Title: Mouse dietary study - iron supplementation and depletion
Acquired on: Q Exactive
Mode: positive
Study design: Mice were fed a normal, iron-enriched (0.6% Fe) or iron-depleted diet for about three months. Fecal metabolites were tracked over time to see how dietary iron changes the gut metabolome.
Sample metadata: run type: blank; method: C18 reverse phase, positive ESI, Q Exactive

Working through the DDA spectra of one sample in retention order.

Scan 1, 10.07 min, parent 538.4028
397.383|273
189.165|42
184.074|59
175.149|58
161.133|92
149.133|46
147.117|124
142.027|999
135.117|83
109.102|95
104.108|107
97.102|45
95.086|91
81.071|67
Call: The ion is C31H57NO4P+. Class: Steroids and steroid derivatives. Confidence 1.00.
Annotated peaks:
81.071: C6H9+
95.086: C7H11+
97.102: C7H13+
104.108: C5H14NO+
109.102: C8H13+
135.117: C10H15+
142.027: C2H9NO4P+
147.117: C11H15+
149.133: C11H17+
161.133: C12H17+
175.149: C13H19+
184.074: C5H15NO4P+
189.165: C14H21+
397.383: C29H49+

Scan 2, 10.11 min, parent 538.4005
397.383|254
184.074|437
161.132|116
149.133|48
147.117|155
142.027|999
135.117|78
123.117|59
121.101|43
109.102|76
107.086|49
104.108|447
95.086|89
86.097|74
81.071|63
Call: The ion is C31H57NO4P+. Class: Steroids and steroid derivatives. Confidence 1.00.
Annotated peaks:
81.071: C6H9+
86.097: C5H12N+
95.086: C7H11+
104.108: C5H14NO+
107.086: C8H11+
109.102: C8H13+
121.101: C9H13+
123.117: C9H15+
135.117: C10H15+
142.027: C2H9NO4P+
147.117: C11H15+
149.133: C11H17+
161.132: C12H17+
184.074: C5H15NO4P+
397.383: C29H49+

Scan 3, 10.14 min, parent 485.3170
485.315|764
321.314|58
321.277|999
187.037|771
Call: Unknown.

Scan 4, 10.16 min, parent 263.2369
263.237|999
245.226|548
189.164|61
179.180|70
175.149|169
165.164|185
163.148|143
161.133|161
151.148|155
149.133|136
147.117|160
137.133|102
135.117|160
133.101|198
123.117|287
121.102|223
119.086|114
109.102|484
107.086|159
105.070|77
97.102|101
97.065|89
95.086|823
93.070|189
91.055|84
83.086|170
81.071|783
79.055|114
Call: The ion is C18H31O+. Class: Fatty Acyls. Confidence 1.00.
Annotated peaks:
79.055: C6H7+
81.071: C6H9+
83.086: C6H11+
91.055: C7H7+
93.070: C7H9+
95.086: C7H11+
97.065: C6H9O+
97.102: C7H13+
105.070: C8H9+
107.086: C8H11+
109.102: C8H13+
119.086: C9H11+
121.102: C9H13+
123.117: C9H15+
133.101: C10H13+
135.117: C10H15+
137.133: C10H17+
147.117: C11H15+
149.133: C11H17+
151.148: C11H19+
161.133: C12H17+
163.148: C12H19+
165.164: C12H21+ (C6H10O lost)
175.149: C13H19+ (C5H12O lost)
179.180: C13H23+ (C5H8O lost)
189.164: C14H21+ (C4H10O lost)
245.226: C18H29+ (H2O lost)
263.237: C18H31O+ (precursor)

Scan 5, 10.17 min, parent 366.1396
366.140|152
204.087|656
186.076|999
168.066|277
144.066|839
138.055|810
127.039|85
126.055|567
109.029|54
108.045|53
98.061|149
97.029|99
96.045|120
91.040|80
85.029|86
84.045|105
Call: The ion is C14H24NO10+. Class: Organooxygen compounds. Confidence 1.00.
Annotated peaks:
84.045: C4H6NO+
85.029: C4H5O2+
91.040: C3H7O3+
96.045: C5H6NO+
97.029: C5H5O2+
98.061: C5H8NO+
108.045: C6H6NO+
109.029: C6H5O2+
126.055: C6H8NO2+
127.039: C6H7O3+
138.055: C7H8NO2+
144.066: C6H10NO3+
168.066: C8H10NO3+
186.076: C8H12NO4+
204.087: C8H14NO5+
366.140: C14H24NO10+ (precursor)
